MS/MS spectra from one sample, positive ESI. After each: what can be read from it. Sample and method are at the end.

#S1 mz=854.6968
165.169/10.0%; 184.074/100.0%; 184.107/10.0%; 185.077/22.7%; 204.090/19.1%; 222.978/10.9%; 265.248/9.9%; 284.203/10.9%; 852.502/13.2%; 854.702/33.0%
ether phosphatidylcholine; PC O-42:3; C50H96NO7P; [M+H]+. Sum composition; the individual chains are not resolved. RT 522 s.
Annotated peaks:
284.203 C19H26NO+
854.702 C50H97NO7P+ precursor

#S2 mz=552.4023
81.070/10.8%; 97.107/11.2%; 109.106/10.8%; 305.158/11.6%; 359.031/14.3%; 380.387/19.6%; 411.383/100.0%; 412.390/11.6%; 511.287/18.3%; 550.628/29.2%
lysophosphatidylethanolamine; LPE 23:0; C28H58NO7P; [M+H]+. The spectrum gives chain length, not branching or attachment site. RT 558 s.
Annotated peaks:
81.070 C6H9+
380.387 C25H50NO+
411.383 C26H51O3+

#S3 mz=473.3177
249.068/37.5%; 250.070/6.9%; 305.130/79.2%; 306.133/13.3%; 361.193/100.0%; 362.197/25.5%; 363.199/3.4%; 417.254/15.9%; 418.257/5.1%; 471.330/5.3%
C29H46O3P+; most likely C29H45O3P as [M+H]+. No structure assigned. RT 587 s.
Annotated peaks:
305.130 C17H22O3P+
361.193 C21H30O3P+
417.254 C25H38O3P+
Chance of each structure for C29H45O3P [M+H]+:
CC(C)(C)c1ccc(OP(C)(=O)Oc2ccc(C(C)(C)C)cc2C(C)(C)C)c(C(C)(C)C)c1 (0.25)
bis(2,4-ditert-butylphenyl) methyl phosphite, COP(Oc1ccc(C(C)(C)C)cc1C(C)(C)C)Oc1ccc(C(C)(C)C)cc1C(C)(C)C (0.14)
Cc1cc(C(C)(C)C)c(OP(O)Oc2ccc(C(C)(C)C)cc2C(C)(C)C)c(C(C)(C)C)c1 (0.11)
none of these (0.50)

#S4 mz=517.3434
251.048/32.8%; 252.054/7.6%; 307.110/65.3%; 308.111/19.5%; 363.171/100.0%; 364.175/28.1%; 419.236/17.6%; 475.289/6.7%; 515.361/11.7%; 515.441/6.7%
C31H50O4P+; most likely C31H49O4P as [M+H]+. No structure assigned. RT 620 s.
Annotated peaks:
307.110 C16H20O4P+
363.171 C20H28O4P+
419.236 C24H36O4P+
Chance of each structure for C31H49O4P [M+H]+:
CC(C)OP(=O)(Oc1ccc(C(C)(C)C)cc1C(C)(C)C)Oc1ccc(C(C)(C)C)cc1C(C)(C)C (in silico) (0.14)
CCCOP(=O)(Oc1ccc(C(C)(C)C)cc1C(C)(C)C)Oc1ccc(C(C)(C)C)cc1C(C)(C)C (in silico) (0.06)
none of these (0.80)

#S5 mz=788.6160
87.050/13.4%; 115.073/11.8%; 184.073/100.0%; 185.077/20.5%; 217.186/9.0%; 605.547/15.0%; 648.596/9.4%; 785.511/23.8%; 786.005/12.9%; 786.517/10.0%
Level 3: PC 36:1 | C44H86NO8P | [M+H]+. RT 627 s.
Annotated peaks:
184.073 C5H15NO4P+
648.596 C41H78NO4+

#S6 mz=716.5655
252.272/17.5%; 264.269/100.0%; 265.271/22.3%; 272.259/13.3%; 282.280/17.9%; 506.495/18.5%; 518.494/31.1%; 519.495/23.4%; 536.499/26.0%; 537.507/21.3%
C40H77NO9, [M+H]+: HexCer 34:1;O3 or an isomer (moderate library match). Sum composition; the individual chains are not resolved. RT 637 s.
Annotated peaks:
264.269 C18H34N+
272.259 C16H34NO2+
282.280 C18H36NO+
506.495 C33H64NO2+

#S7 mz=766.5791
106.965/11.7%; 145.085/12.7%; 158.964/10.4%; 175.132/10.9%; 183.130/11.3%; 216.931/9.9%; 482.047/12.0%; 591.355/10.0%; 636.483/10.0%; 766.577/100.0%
[M+H]+ of PC O-36:5, C44H80NO7P (rule-based lipid annotation). RT 705 s.
Annotated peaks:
145.085 C7H13O3+
175.132 C9H19O3+
766.577 C44H81NO7P+ precursor

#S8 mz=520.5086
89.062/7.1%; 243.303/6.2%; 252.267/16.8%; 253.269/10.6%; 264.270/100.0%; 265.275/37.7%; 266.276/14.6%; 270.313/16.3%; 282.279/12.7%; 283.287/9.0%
Lipid: Cer 18:1;O2/16:0 (C34H67NO3, [M+H-H2O]+). Double-bond positions are not determined. RT 752 s.
Annotated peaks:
252.267 C17H34N+
264.270 C18H34N+
282.279 C18H36NO+

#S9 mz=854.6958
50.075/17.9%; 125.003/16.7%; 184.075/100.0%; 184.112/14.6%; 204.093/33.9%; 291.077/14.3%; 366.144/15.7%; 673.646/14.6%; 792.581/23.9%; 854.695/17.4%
Level 3: PC O-42:3 | C50H96NO7P | [M+H]+. Only the total of carbons and double bonds is known. RT 797 s.
Annotated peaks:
184.075 C12H10NO+
184.112 C13H14N+
291.077 C15H16O4P+
854.695 C50H97NO7P+ precursor

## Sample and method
Organism listed for the study: Homo sapiens
Instrument: maXis
Preparation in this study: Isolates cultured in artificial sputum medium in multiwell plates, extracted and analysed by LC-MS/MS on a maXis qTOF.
Medium: artificial sputum medium
Material: culture
Data set: CF Strains ASM Media
MassIVE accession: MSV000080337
